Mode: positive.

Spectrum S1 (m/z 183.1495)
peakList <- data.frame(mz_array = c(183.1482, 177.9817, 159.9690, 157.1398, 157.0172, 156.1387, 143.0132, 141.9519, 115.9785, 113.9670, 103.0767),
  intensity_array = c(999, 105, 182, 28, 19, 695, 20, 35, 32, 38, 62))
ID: Ion C10H19N2O+, likely [M+H]+ of C10H18N2O; structure open. (p = 0.96). RT = 3.4 min.
Annotated peaks: 156.1387 = C9H18NO+; 183.1482 = precursor

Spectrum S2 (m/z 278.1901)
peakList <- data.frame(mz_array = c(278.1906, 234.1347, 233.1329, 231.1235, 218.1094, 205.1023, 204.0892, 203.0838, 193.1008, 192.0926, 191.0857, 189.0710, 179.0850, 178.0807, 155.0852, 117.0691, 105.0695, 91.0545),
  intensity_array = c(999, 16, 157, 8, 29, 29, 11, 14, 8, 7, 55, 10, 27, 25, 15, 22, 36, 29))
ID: Ion formula C20H24N+; adduct and structure open. (p = 1.00). RT = 4.2 min.
Annotated peaks: 91.0545 = C7H7+; 105.0695 = C8H9+; 117.0691 = C9H9+; 155.0852 = C12H11+; 179.0850 = C14H11+; 191.0857 = C15H11+; 193.1008 = C15H13+; 205.1023 = C16H13+; 218.1094 = C17H14+•; 233.1329 = C18H17+; 278.1906 = precursor

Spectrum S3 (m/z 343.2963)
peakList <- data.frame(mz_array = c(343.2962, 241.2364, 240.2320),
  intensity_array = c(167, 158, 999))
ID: Ion formula C19H39N2O3+; adduct and structure open. Class: Carboxylic acids and derivatives. (p = 0.92). RT = 4.7 min.
Annotated peaks: 240.2320 = C15H30NO+; 343.2962 = precursor

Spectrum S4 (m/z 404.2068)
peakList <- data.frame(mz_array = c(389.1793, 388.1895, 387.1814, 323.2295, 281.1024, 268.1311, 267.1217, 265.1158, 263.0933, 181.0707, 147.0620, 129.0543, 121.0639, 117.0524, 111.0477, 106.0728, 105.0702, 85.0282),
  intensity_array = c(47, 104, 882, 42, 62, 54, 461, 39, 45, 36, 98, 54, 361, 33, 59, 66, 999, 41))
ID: Ion C22H30NO6+, likely [M+NH4]+ of C22H26O6; structure open. (p = 0.97). RT = 4.8 min.
Annotated peaks: 85.0282 = C4H5O2+; 105.0702 = C8H9+; 121.0639 = C8H9O+; 129.0543 = C6H9O3+; 267.1217 = C14H19O5+; 268.1311 = C17H18NO2+; 281.1024 = C14H17O6+; 387.1814 = C22H27O6+; 388.1895 = C22H28O6+•
Possible structures for C22H26O6 [M+NH4]+ (probability): Cc1ccc(C2OC3COC(c4ccc(C)cc4)OC3C(C(O)CO)O2)cc1 (47%); Cc1cccc(C2OC3COC(c4cccc(C)c4)OC3C(C(O)CO)O2)c1 (6%); Cc1ccccc1C1OC2COC(c3ccccc3C)OC2C(C(O)CO)O1 (5%); Cc1ccc(C2OCC(C3OC(c4ccc(C)cc4)OC3C(O)CO)O2)cc1 (4%); other (38%)

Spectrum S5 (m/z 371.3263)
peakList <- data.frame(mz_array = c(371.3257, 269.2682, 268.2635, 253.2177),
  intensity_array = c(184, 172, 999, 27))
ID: Ion formula C21H43N2O3+; adduct and structure open. (p = 0.92). RT = 5.3 min.
Annotated peaks: 268.2635 = C17H34NO+; 371.3257 = precursor

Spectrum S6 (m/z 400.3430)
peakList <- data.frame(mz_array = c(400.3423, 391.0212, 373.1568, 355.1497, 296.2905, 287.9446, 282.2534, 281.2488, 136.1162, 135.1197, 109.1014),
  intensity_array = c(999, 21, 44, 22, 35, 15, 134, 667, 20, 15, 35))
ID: Ion C23H46NO4+, likely [M]+ of C23H46NO4; structure open. (p = 0.93). RT = 5.7 min.
Annotated peaks: 109.1014 = C8H13+; 281.2488 = C18H33O2+; 400.3423 = precursor
Possible structures for C23H46NO4 [M]+ (probability): 2-[(3S)-3-acetyloxyhexadecanoyl]oxyethyl-trimethylazanium, CCCCCCCCCCCCCC(CC(=O)OCC[N+](C)(C)C)OC(C)=O (49%); CCCCCCC=CCCCCCCCC(=O)OCC[N+](C)(CCO)CCO (4%); other (47%)

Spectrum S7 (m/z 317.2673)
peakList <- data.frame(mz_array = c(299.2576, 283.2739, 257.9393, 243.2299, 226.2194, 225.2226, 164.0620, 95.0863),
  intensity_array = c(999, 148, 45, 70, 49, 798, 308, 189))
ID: Ion formula C18H37O4+; adduct and structure open. (p = 1.00). RT = 6.8 min.
Annotated peaks: 95.0863 = C7H11+; 225.2226 = C15H29O+; 243.2299 = C15H31O2+; 299.2576 = C18H35O3+

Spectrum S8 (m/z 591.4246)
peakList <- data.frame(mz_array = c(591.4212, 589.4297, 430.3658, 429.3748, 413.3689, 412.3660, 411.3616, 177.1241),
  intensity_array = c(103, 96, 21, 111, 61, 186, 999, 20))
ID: Ion C35H59O7+, likely [M+H]+ of C35H58O7; structure open. (p = 0.93). RT = 7.1 min.
Annotated peaks: 411.3616 = C29H47O+; 429.3748 = C29H49O2+; 591.4212 = precursor
Possible structures for C35H58O7 [M+H]+ (probability): CCC(CCC(C)C1CCC2C3C(=O)C=C4CC(OC5OC(CO)C(O)C(O)C5O)CCC4(C)C3CCC12C)C(C)C (47%); other (53%)

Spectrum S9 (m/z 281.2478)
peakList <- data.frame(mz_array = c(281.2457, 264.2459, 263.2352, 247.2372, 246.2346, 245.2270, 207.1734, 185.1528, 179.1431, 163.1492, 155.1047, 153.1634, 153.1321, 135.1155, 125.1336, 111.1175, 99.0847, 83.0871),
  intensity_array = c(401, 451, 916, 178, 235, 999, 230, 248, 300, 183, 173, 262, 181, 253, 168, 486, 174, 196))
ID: Ion formula C18H33O2+; adduct and structure open. (p = 1.00). RT = 7.2 min.
Annotated peaks: 111.1175 = C8H15+; 125.1336 = C9H17+; 135.1155 = C10H15+; 153.1634 = C11H21+; 163.1492 = C12H19+; 179.1431 = C12H19O+; 185.1528 = C11H21O2+; 207.1734 = C14H23O+; 245.2270 = C18H29+; 246.2346 = C18H30+•; 263.2352 = C18H31O+; 281.2457 = precursor

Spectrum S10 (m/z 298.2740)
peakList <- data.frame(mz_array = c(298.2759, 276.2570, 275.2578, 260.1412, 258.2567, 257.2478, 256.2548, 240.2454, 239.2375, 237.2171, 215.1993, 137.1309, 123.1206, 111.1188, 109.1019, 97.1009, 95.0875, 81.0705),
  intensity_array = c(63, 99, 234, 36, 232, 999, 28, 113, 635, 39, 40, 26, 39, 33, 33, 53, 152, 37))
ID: Ion formula C18H36NO2+; adduct and structure open. (p = 0.95). RT = 7.5 min.
Annotated peaks: 97.1009 = C7H13+; 239.2375 = C16H31O+; 257.2478 = C16H33O2+; 298.2759 = precursor

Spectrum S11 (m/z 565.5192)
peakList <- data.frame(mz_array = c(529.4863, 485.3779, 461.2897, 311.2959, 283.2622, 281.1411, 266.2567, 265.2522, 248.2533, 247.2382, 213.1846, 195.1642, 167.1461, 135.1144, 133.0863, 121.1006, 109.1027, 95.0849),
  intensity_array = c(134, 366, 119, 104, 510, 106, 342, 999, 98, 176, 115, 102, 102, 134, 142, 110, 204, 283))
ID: Ion formula C36H69O4+; adduct and structure open. (p = 0.99). RT = 7.6 min.
Annotated peaks: 95.0849 = C7H11+; 121.1006 = C9H13+; 213.1846 = C13H25O2+; 265.2522 = C18H33O+; 283.2622 = C18H35O2+; 311.2959 = C20H39O2+

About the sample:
Species: Homo sapiens
Mass spectrometer: maXis
Preparation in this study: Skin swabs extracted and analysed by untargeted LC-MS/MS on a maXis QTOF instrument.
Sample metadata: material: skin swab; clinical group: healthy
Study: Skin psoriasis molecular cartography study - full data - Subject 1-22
